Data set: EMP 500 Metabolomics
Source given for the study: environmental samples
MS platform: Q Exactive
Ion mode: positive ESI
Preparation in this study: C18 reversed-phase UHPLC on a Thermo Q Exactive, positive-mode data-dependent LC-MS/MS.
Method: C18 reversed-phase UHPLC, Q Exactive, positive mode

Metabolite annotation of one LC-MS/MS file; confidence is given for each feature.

MsmsSpectrum(SpectrumId="F1", PrecMz=151.0964, Charge="1+", RtSec=160, m_z=[56.0499,86.0601,87.0041,88.0044,88.0233,89.0597,93.0699,100.0244,104.0705,105.0034,107.0854,128.0190,132.0654], rel_int=[4.52,8.83,5.53,6.33,7.54,100.00,7.82,9.61,4.49,4.44,5.79,18.77,5.93], annotation=["","","","","","C4H9O2+ (loss of C2H6O2)","","","","","","",""])
Interpretation: Ion C6H15O4+, likely [M+H]+ of C6H14O4; structure open. Confidence 0.93.
Ranked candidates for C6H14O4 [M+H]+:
Triethylene glycol, OCCOCCOCCO: 54%
none of these: 46%

MsmsSpectrum(SpectrumId="F2", PrecMz=228.1956, Charge="1+", RtSec=193, m_z=[55.0547,67.0546,69.0702,81.0700,83.0856,93.0699,95.0855,97.0647,97.1011,105.0698,107.0854,109.1011,111.0803,119.0854,123.1167,133.1011,137.0961,147.1167,151.1480,175.1481,193.1586,228.1959], rel_int=[18.42,32.40,21.46,39.94,42.38,11.73,100.00,8.15,30.44,8.04,7.45,64.36,13.27,17.55,9.11,23.77,9.44,12.30,10.35,65.04,26.56,12.48], annotation=["C4H7+ (loss of C9H19NO2)","C5H7+ (loss of C8H19NO2)","C5H9+ (loss of C8H17NO2)","C6H9+ (loss of C7H17NO2)","C6H11+ (loss of C7H15NO2)","C7H9+ (loss of C6H17NO2)","C7H11+ (loss of C6H15NO2)","C6H9O+ (loss of C7H17NO)","C7H13+ (loss of C6H13NO2)","C8H9+ (loss of C5H17NO2)","C8H11+ (loss of C5H15NO2)","C8H13+ (loss of C5H13NO2)","C7H11O+ (loss of C6H15NO)","C9H11+ (loss of C4H15NO2)","C9H15+ (loss of C4H11NO2)","","","C11H15+ (loss of C2H11NO2)","C11H19+ (loss of C2H7NO2)","C13H19+ (loss of 2 H2O + NH3)","C13H21O+ (loss of H2O + NH3)","C13H26NO2+ (precursor)"])
Interpretation: Ion formula C13H26NO2+; adduct and structure open. Likely class: Fatty Acyls. Confidence 1.00.

MsmsSpectrum(SpectrumId="F3", PrecMz=158.1538, Charge="1+", RtSec=197, m_z=[57.0703,102.0913,158.1540], rel_int=[10.30,39.67,100.00], annotation=["C4H9+ (loss of C5H11NO)","C5H12NO+ (loss of C4H8)","C9H20NO+ (precursor)"])
Interpretation: Ion C9H20NO+, likely [M+H]+ of C9H19NO; structure open. Confidence 0.97.

MsmsSpectrum(SpectrumId="F4", PrecMz=344.2278, Charge="1+", RtSec=210, m_z=[87.0441,89.0597,133.0859,177.1120,327.2008], rel_int=[4.16,100.00,66.11,16.94,30.66], annotation=["C4H7O2+","C4H9O2+","","C8H17O4+ (loss of C6H17NO4)","C14H31O8+ (loss of NH3)"])
Interpretation: heptaethylene glycol, OCCOCCOCCOCCOCCOCCOCCO; C14H30O8, [M+NH4]+. No standard was run. Likely class: Organooxygen compounds. Confidence 0.96.
Ranked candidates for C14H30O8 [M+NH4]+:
heptaethylene glycol, OCCOCCOCCOCCOCCOCCOCCO: 96%
none of these: 4%

MsmsSpectrum(SpectrumId="F5", PrecMz=415.2530, Charge="1+", RtSec=211, m_z=[73.0286,87.0441,89.0597,133.0859,177.1120], rel_int=[5.82,7.09,100.00,52.78,10.49], annotation=["","C4H7O2+","C4H9O2+","","C8H17O4+"])
Interpretation: C18H38O10, [M+H]+: Nonaethylene glycol or an isomer (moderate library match). OCCOCCOCCOCCOCCOCCOCCOCCOCCO

MsmsSpectrum(SpectrumId="F6", PrecMz=311.1690, Charge="1+", RtSec=212, m_z=[73.0287,80.9480,89.0598,99.0804,108.0444,133.0859,156.0116,156.0768,177.1121,239.1488,283.1756], rel_int=[77.73,5.40,100.00,5.12,5.00,42.24,8.42,11.27,9.41,5.63,5.58], annotation=["C3H5O2+","","C4H9O2+","C6H11O+","","","","","C8H17O4+ (loss of C5H10O4)","C10H23O6+ (loss of C3H4O2)","C12H27O7+ (loss of CO)"])
Interpretation: Ion C13H27O8+, likely [M+H]+ of C13H26O8; structure open. Confidence 0.96.
Ranked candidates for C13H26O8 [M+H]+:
O=COCCOCCOCCOCCOCCOCCO: 57%
O=C(O)CCOCCOCCOCCOCCOCCO: 3%
none of these: 40%

MsmsSpectrum(SpectrumId="F7", PrecMz=230.1021, Charge="1+", RtSec=214, m_z=[56.0499,57.0340,69.0337,86.0602,98.0603,99.0440,104.0706,126.0550,132.0656,148.0871,184.0972,200.0914,202.1073,212.0914,230.1026], rel_int=[7.72,7.13,17.41,3.17,3.25,15.41,78.86,15.00,29.59,7.32,6.34,22.34,6.44,15.83,100.00], annotation=["C3H6N+ (loss of C7H10O5)","C3H5O+ (loss of C7H11NO4)","C4H5O+ (loss of C6H11NO4)","C4H8NO+ (loss of C6H8O4)","C5H8NO+ (loss of C5H8O4)","C5H7O2+ (loss of C5H9NO3)","C4H10NO2+ (loss of C6H6O3)","C6H8NO2+ (loss of C4H8O3)","C5H10NO3+ (loss of C5H6O2)","","C9H14NO3+ (loss of CH2O2)","C9H14NO4+ (loss of CH2O)","C9H16NO4+ (loss of CO)","C10H14NO4+ (loss of H2O)","C10H16NO5+ (precursor)"])
Interpretation: Ion formula C10H16NO5+; adduct and structure open. Confidence 0.99.

MsmsSpectrum(SpectrumId="F8", PrecMz=399.2200, Charge="1+", RtSec=214, m_z=[71.0860,73.0286,89.0597,99.0441,122.0809,129.0549,133.0858,171.1378,177.1127], rel_int=[7.57,93.60,100.00,7.30,18.37,4.46,47.56,23.99,7.69], annotation=["C5H11+","C3H5O2+","C4H9O2+","C5H7O2+","","C6H9O3+","","C10H19O2+","C8H17O4+"])
Interpretation: Ion C17H35O10+, likely [M+H]+ of C17H34O10; structure open. Confidence 0.91.
Ranked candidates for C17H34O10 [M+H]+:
O=COCCOCCOCCOCCOCCOCCOCCOCCO (in silico): 17%
O=C(O)CCOCCOCCOCCOCCOCCOCCOCCO: 15%
none of these: 68%

MsmsSpectrum(SpectrumId="F9", PrecMz=288.2527, Charge="1+", RtSec=215, m_z=[57.0703,70.0654,71.0858,88.0756,106.0862,227.2005,288.2531], rel_int=[8.22,15.67,5.32,100.00,43.38,36.96,20.06], annotation=["","C4H8N+","C5H11+","C4H10NO+","C4H12NO2+ (loss of C12H22O)","C14H27O2+ (loss of C2H7NO)","C16H34NO3+ (precursor)"])
Interpretation: Putatively Lauryl diethanolamide (C16H33NO3, [M+H]+): CCCCCCCCCCCC(=O)N(CCO)CCO Chain, branch and double-bond positions are not determined. Class: Lipids and lipid-like molecules / Fatty Acyls.

MsmsSpectrum(SpectrumId="F10", PrecMz=127.0387, Charge="1+", RtSec=219, m_z=[69.0337,81.0336,84.9597,109.0284,127.0389], rel_int=[5.03,36.99,13.34,100.00,16.70], annotation=["C4H5O+ (loss of C2H2O2)","C5H5O+ (loss of CH2O2)","","C6H5O2+ (loss of H2O)","C6H7O3+ (precursor)"])
Interpretation: Ion formula C6H7O3+; adduct and structure open. Confidence 1.00.

MsmsSpectrum(SpectrumId="F11", PrecMz=228.1956, Charge="1+", RtSec=222, m_z=[55.0547,67.0545,69.0701,81.0700,83.0856,93.0698,95.0855,97.0647,97.1011,107.0855,109.1011,111.0804,119.0855,123.1166,133.1011,137.0959,147.1167,151.1481,175.1481,193.1586,211.1692,228.1957], rel_int=[16.71,30.27,19.98,42.36,41.67,12.43,100.00,9.33,27.37,7.37,63.09,10.40,18.69,7.81,20.35,8.73,11.58,11.64,65.23,25.81,7.53,10.66], annotation=["C4H7+ (loss of C9H19NO2)","C5H7+ (loss of C8H19NO2)","C5H9+ (loss of C8H17NO2)","C6H9+ (loss of C7H17NO2)","C6H11+ (loss of C7H15NO2)","C7H9+ (loss of C6H17NO2)","C7H11+ (loss of C6H15NO2)","C6H9O+ (loss of C7H17NO)","C7H13+ (loss of C6H13NO2)","C8H11+ (loss of C5H15NO2)","C8H13+ (loss of C5H13NO2)","C7H11O+ (loss of C6H15NO)","C9H11+ (loss of C4H15NO2)","C9H15+ (loss of C4H11NO2)","","","C11H15+ (loss of C2H11NO2)","C11H19+ (loss of C2H7NO2)","C13H19+ (loss of 2 H2O + NH3)","C13H21O+ (loss of H2O + NH3)","C13H23O2+ (loss of NH3)","C13H26NO2+ (precursor)"])
Interpretation: Ion formula C13H26NO2+; adduct and structure open. Likely class: Fatty Acyls. Confidence 1.00.

MsmsSpectrum(SpectrumId="F12", PrecMz=204.0864, Charge="1+", RtSec=224, m_z=[60.0448,68.0498,73.0287,84.0444,85.0283,96.0443,97.0284,99.0439,110.0598,113.9637,114.0549,126.0549,127.0389,138.0547,144.0654,156.0649,162.0428,167.0859,168.0656,186.0760,204.0867], rel_int=[45.39,19.47,5.76,15.95,10.15,76.27,57.81,5.71,13.33,15.87,100.00,34.52,8.59,27.98,6.21,9.86,6.46,6.19,22.52,8.59,79.93], annotation=["C2H6NO+ (loss of C6H8O4)","C4H6N+ (loss of C4H8O5)","C3H5O2+ (loss of C5H9NO3)","C4H6NO+ (loss of C4H8O4)","C4H5O2+ (loss of C4H9NO3)","C5H6NO+ (loss of C3H8O4)","C5H5O2+ (loss of C3H9NO3)","C5H7O2+ (loss of C3H7NO3)","C6H8NO+ (loss of C2H6O4)","","C5H8NO2+ (loss of C3H6O3)","C6H8NO2+ (loss of C2H6O3)","C6H7O3+ (loss of C2H7NO2)","C7H8NO2+ (loss of CH6O3)","C6H10NO3+ (loss of C2H4O2)","C7H10NO3+ (loss of CH4O2)","","","C8H10NO3+ (loss of 2 H2O)","C8H12NO4+ (loss of H2O)","C8H14NO5+ (precursor)"])
Interpretation: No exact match. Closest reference: Glucosamine, NC1C(O)OC(CO)C(O)C1O ([M+H-H2O]+ 162.0761), shifted by +42.0106 (+C2H2O). Ion formula C8H14NO5+. The link is tentative.
